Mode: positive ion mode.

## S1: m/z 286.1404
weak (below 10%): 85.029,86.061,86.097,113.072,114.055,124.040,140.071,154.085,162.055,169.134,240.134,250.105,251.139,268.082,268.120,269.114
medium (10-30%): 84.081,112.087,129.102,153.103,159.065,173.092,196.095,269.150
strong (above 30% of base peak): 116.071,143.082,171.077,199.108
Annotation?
Ion C12H20N3O5+, likely [M+H]+ of C12H19N3O5; structure open. Estimated probability 0.81. Retention time: 0.5 min.
Fragment ions: 269.114: C12H17N2O5+; 240.134: C11H18N3O3+; 199.108: C9H15N2O3+; 173.092: C7H13N2O3+; 171.077: C7H11N2O3+; 169.134: C9H17N2O+; 162.055: C9H8NO2+; 159.065: C7H11O4+; 153.103: C8H13N2O+; 143.082: C6H11N2O2+; 140.071: C7H10NO2+; 129.102: C6H13N2O+; 124.040: C6H6NO2+; 116.071: C5H10NO2+; 114.055: C5H8NO2+; 113.072: C5H9N2O+; 112.087: C5H10N3+; 86.097: C5H12N+; 86.061: C4H8NO+; 85.029: C4H5O2+; 84.081: C5H10N+

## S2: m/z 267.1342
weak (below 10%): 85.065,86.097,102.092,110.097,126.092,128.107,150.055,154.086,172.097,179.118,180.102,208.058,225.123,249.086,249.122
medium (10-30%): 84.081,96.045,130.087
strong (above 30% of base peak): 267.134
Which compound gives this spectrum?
Ion C13H19N2O4+, likely [M+H]+ of C13H18N2O4; structure open. Estimated probability 0.70. Retention time: 0.5 min.
Fragment ions: 267.134: C13H19N2O4+ (precursor); 225.123: C11H17N2O3+; 180.102: C10H14NO2+; 179.118: C10H15N2O+; 172.097: C8H14NO3+; 154.086: C8H12NO2+; 150.055: C8H8NO2+; 130.087: C6H12NO2+; 128.107: C7H14NO+; 126.092: C7H12NO+; 110.097: C7H12N+; 102.092: C5H12NO+; 96.045: C5H6NO+; 86.097: C5H12N+; 85.065: C5H9O+; 84.081: C5H10N+
Structure candidates for C13H18N2O4 [M+H]+, most likely first: CC(=O)NC(CCCCn1ccc(=O)cc1)C(=O)O (in silico): 12%; CC(=O)NC(CCCC[n+]1cccc(O)c1)C(=O)[O-] (in silico): 3%; something else: 85%

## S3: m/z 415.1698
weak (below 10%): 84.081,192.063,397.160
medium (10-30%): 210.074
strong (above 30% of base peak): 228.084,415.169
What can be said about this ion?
Ion C16H28N2NaO9+, likely [M+Na]+ of C16H28N2O9; structure open. Estimated probability 0.95. Retention time: 0.6 min.
Fragment ions: 415.169: C16H28N2NaO9+ (precursor); 397.160: C16H26N2NaO8+; 228.084: C8H15NNaO5+; 210.074: C8H13NNaO4+; 192.063: C8H11NNaO3+; 84.081: C5H10N+
Structure candidates for C16H28N2O9 [M+Na]+, most likely first: alpha-FucpNAc-(1->3)-FucpNAc, CC(=O)NC1C(OC2C(O)C(C)OC(O)C2NC(C)=O)OC(C)C(O)C1O: 24%; CC(=O)NC1C(C)OC(OC2C(O)C(O)OC(C)C2NC(C)=O)C(O)C1O: 7%; CC(=O)NC1CC(O)C(CO)OC1OC1C(CO)OCC(NC(C)=O)C1O: 3%; something else: 66%

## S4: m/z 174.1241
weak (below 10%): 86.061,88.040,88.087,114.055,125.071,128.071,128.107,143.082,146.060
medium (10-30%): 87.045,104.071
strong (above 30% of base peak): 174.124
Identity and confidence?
Ion C7H16N3O2+, likely [M+H]+ of C7H15N3O2; structure open. Estimated probability 0.97. Retention time: 0.6 min.
Fragment ions: 174.124: C7H16N3O2+ (precursor); 143.082: C6H11N2O2+; 128.071: C6H10NO2+; 125.071: C6H9N2O+; 114.055: C5H8NO2+; 104.071: C4H10NO2+; 88.087: C3H10N3+; 88.040: C3H6NO2+; 87.045: C4H7O2+; 86.061: C4H8NO+
Structure candidates for C7H15N3O2 [M+H]+, most likely first: CN=C(NC)NCCCC(=O)O (in silico): 23%; something else: 77%

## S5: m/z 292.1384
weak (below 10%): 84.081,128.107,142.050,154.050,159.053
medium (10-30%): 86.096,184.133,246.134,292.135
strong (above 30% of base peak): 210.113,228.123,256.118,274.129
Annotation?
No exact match. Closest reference: a known compound, CC(C)CC(NC(C=O)C(O)C(O)C(O)CO)C(=O)O ([M+H]+ 294.1547), shifted by -2.0157 (-H2). Ion C12H22NO7+, neutral C12H21NO7. Treat the relationship as a lead only. Retention time: 0.6 min.
Fragment ions: 274.129: C12H20NO6+; 256.118: C12H18NO5+; 246.134: C11H20NO5+; 228.123: C11H18NO4+; 210.113: C11H16NO3+; 184.133: C10H18NO2+; 154.050: C7H8NO3+; 142.050: C6H8NO3+; 128.107: C7H14NO+; 86.096: C5H12N+; 84.081: C5H10N+

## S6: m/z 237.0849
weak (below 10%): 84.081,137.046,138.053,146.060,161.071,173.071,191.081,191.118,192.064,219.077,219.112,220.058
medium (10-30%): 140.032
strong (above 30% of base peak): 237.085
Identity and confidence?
Ion C9H14N2NaO4+, likely [M+Na]+ of C9H14N2O4; structure open. Estimated probability 0.97. Retention time: 0.6 min.
Fragment ions: 237.085: C9H14N2NaO4+ (precursor); 220.058: C9H11NNaO4+; 192.064: C8H11NNaO3+; 161.071: C9H9N2O+; 146.060: C9H8NO+; 140.032: C4H7NNaO3+; 138.053: C5H9NNaO2+; 84.081: C5H10N+
Structure candidates for C9H14N2O4 [M+Na]+, most likely first: NC(=O)CCC(=O)N1CCCC1C(=O)O (in silico): 12%; something else: 88%

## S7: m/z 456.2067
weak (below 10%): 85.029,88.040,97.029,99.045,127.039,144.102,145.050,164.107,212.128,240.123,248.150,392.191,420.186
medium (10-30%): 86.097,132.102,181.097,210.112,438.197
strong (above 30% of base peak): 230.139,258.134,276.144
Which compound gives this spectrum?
The ion is C18H34NO12+. Estimated probability 1.00. Retention time: 0.6 min.
Fragment ions: 438.197: C18H32NO11+; 420.186: C18H30NO10+; 392.191: C17H30NO9+; 276.144: C12H22NO6+; 258.134: C12H20NO5+; 248.150: C11H22NO5+; 240.123: C12H18NO4+; 230.139: C11H20NO4+; 212.128: C11H18NO3+; 210.112: C11H16NO3+; 164.107: C10H14NO+; 145.050: C6H9O4+; 144.102: C7H14NO2+; 132.102: C6H14NO2+; 127.039: C6H7O3+; 99.045: C5H7O2+; 97.029: C5H5O2+; 88.040: C3H6NO2+; 86.097: C5H12N+; 85.029: C4H5O2+

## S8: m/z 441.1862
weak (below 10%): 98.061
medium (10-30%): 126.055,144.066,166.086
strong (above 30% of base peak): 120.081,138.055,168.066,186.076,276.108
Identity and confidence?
Ion C20H29N2O9+, likely [M+H]+ of C20H28N2O9; structure open. Estimated probability 1.00. Retention time: 0.7 min.
Fragment ions: 276.108: C11H18NO7+; 186.076: C8H12NO4+; 168.066: C8H10NO3+; 166.086: C9H12NO2+; 144.066: C6H10NO3+; 138.055: C7H8NO2+; 126.055: C6H8NO2+; 120.081: C8H10N+; 98.061: C5H8NO+

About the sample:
Organism: Mus musculus
Acquired on: Q Exactive
Study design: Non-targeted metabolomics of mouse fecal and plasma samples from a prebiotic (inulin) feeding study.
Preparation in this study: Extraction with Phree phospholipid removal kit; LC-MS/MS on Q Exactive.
Material: feces
Extract: Phree phospholipid removal kit
Treatment: inulin prebiotic
Study: Plasma and Fecal Samples
MassIVE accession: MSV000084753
